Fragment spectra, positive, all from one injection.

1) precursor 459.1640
{367.1172, 999} <C21H19O6+ (C3H8O3 lost)>
{368.1247, 404} <C21H20O6+•>
{355.1176, 398} <C20H19O6+>
{167.0698, 370} <C9H11O3+>
{335.0915, 370}
{350.1145, 329} <C21H18O5+•>
{307.0946, 265}
{337.1058, 257} <C20H17O5+>
{352.1305, 240} <C21H20O5+•>
{203.0696, 215} <C12H11O3+>
Result: Composition C24H27O9+; not identified further. Observed at 3.8 min.

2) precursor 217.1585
{217.1588, 999} <C15H21O+ (precursor)>
{202.1350, 604} <C14H18O+•>
{199.1480, 164} <C15H19+ (H2O lost)>
{171.1166, 158} <C13H15+ (C2H6O lost)>
{156.0566, 118}
{157.1012, 81} <C12H13+ (C3H8O lost)>
{159.1168, 68} <C12H15+ (C3H6O lost)>
{202.0624, 64}
{175.0762, 61}
{131.0855, 47} <C10H11+ (C5H10O lost)>
Result: Composition C15H21O+; not identified further. Observed at 3.9 min.

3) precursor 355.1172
{323.0912, 999} <C19H15O5+ (CH4O lost)>
{355.1169, 366} <C20H19O6+ (precursor)>
{277.0854, 205} <C18H13O3+ (C2H6O3 lost)>
{324.0973, 197}
{295.0959, 157} <C18H15O4+ (C2H4O2 lost)>
{305.0799, 95} <C19H13O4+ (CH6O2 lost)>
{235.0750, 88} <C16H11O2+>
{293.0793, 70}
{308.0677, 63}
{294.0863, 62}
Result: Composition C20H19O6+; not identified further. Co-elutes with scan 1, which gives this ion as a fragment: possibly formed in the source. Observed at 3.8 min.

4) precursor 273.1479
{227.1430, 999} <C16H19O+ (CH2O2 lost)>
{273.1481, 300} <C17H21O3+ (precursor)>
{97.0648, 98} <C6H9O+>
{171.1167, 73} <C13H15+>
{171.0803, 72} <C12H11O+>
{228.1461, 70}
{199.1123, 61} <C14H15O+ (C3H6O2 lost)>
{145.1013, 60} <C11H13+>
{199.1478, 55} <C15H19+ (C2H2O3 lost)>
{209.1320, 53} <C16H17+ (CH2O2 + H2O lost)>
Result: Composition C17H21O3+; not identified further. Observed at 3.8 min.

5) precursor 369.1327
{153.0546, 999} <C8H9O3+>
{307.0961, 559} <C19H15O4+ (C2H6O2 lost)>
{264.0775, 308} <C17H12O3+•>
{339.1236, 294} <C20H19O5+ (CH2O lost)>
{229.0861, 293} <C14H13O3+>
{111.0442, 285} <C6H7O2+>
{251.1060, 265} <C17H15O2+>
{337.1056, 211}
{125.0596, 202} <C7H9O2+>
{216.0784, 153} <C13H12O3+•>
Result: Composition C21H21O6+; not identified further. Observed at 3.8 min.

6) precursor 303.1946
{303.1946, 999} <C19H27O3+ (precursor)>
{257.1897, 562} <C18H25O+ (CH2O2 lost)>
{285.1838, 496}
{107.0855, 362} <C8H11+>
{161.0959, 335} <C11H13O+>
{133.1012, 322} <C10H13+>
{137.0594, 250} <C8H9O2+>
{239.1790, 218} <C18H23+ (CH2O2 + H2O lost)>
{81.0699, 212} <C6H9+>
{121.1012, 207} <C9H13+>
Result: Composition C19H27O3+; not identified further. Observed at 3.9 min.
Possible structures for C19H26O3 [M+H]+ (probability): Allethrin, C=CCC1=C(C)C(OC(=O)C2C(C=C(C)C)C2(C)C)CC1=O 14%; other 86%

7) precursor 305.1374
{305.1377, 999} <C17H21O5+ (precursor)>
{177.0545, 806} <C10H9O3+>
{203.0699, 127} <C12H11O3+>
{189.0544, 119} <C11H9O3+>
{259.1325, 77} <C16H19O3+ (CH2O2 lost)>
{137.0232, 49} <C7H5O3+>
{217.1222, 45} <C14H17O2+ (C3H4O3 lost)>
{163.0753, 37} <C10H11O2+>
{178.0578, 34}
{107.0855, 31}
Result: Composition C17H21O5+; not identified further. Class: Prenol lipids. Observed at 3.8 min.

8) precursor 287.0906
{167.0338, 999} <C8H7O4+>
{287.0910, 890} <C16H15O5+ (precursor)>
{147.0439, 781} <C9H7O2+>
{119.0492, 79} <C8H7O+>
{185.0443, 70}
{241.1584, 63}
{168.0375, 47}
{185.1323, 36}
{123.0440, 33} <C7H7O2+>
{148.0471, 31}
Result: Formula C16H14O5, ion [M+H]+. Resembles Sakuranetin (COc1cc(O)c2c(c1)OC(c1ccc(O)cc1)CC2=O) but not peak for peak; possibly an isomer. Observed at 3.9 min.

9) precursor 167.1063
{107.0854, 999} <C8H11+ (C2H4O2 lost)>
{84.9597, 743}
{121.1010, 210} <C9H13+ (CH2O2 lost)>
{167.1065, 148} <C10H15O2+ (precursor)>
{102.9702, 137}
{93.0698, 119} <C7H9+ (C3H6O2 lost)>
{149.0960, 111} <C10H13O+ (H2O lost)>
{79.0543, 86} <C6H7+ (C4H8O2 lost)>
{123.0439, 49} <C7H7O2+ (C3H8 lost)>
{107.0490, 49} <C7H7O+ (C3H8O lost)>
Result: Composition C10H15O2+; not identified further. Observed at 3.8 min.

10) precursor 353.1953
{167.1066, 999} <C10H15O2+>
{107.0854, 477} <C8H11+>
{307.1896, 213} <C18H27O4+ (CH2O2 lost)>
{289.1794, 186} <C18H25O3+ (CH2O2 + H2O lost)>
{291.1946, 131} <C18H27O3+ (CH2O3 lost)>
{149.0959, 114} <C10H13O+>
{353.1914, 84}
{121.1010, 84} <C9H13+>
{141.0910, 69} <C8H13O2+>
{335.1841, 61} <C19H27O5+ (H2O lost)>
Result: Likely formula C19H28O6 ([M+H]+, ion C19H29O6+). Observed at 3.8 min.

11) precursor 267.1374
{267.1377, 999} <C18H19O2+ (precursor)>
{211.0755, 457} <C14H11O2+ (C4H8 lost)>
{105.0335, 369} <C7H5O+>
{211.1113, 243} <C15H15O+ (C3H4O lost)>
{225.0919, 171} <C15H13O2+ (C3H6 lost)>
{81.0703, 156} <C6H9+>
{225.1258, 153}
{249.1852, 139}
{203.1427, 126}
{133.1012, 119} <C10H13+>
Result: Composition C18H19O2+; not identified further. Observed at 3.8 min.

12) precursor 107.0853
{107.0854, 999} <C8H11+ (precursor)>
{91.0542, 964} <C7H7+ (CH4 lost)>
{79.0544, 850} <C6H7+ (C2H4 lost)>
{105.0698, 436}
{53.0391, 146} <C4H5+ (C4H6 lost)>
{95.0493, 123}
{65.0389, 114} <C5H5+ (C3H6 lost)>
{67.0546, 74} <C5H7+ (C3H4 lost)>
{80.0577, 44}
{92.0574, 22}
Result: Composition C8H11+; not identified further. May be an in-source fragment of scan 9. Observed at 3.8 min.

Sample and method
Mass spectrometer: Q Exactive
Preparation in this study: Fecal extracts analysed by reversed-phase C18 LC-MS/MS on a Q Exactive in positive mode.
Run details: run type: medium control
Project: ONR Primary - Rat - fecal
Repository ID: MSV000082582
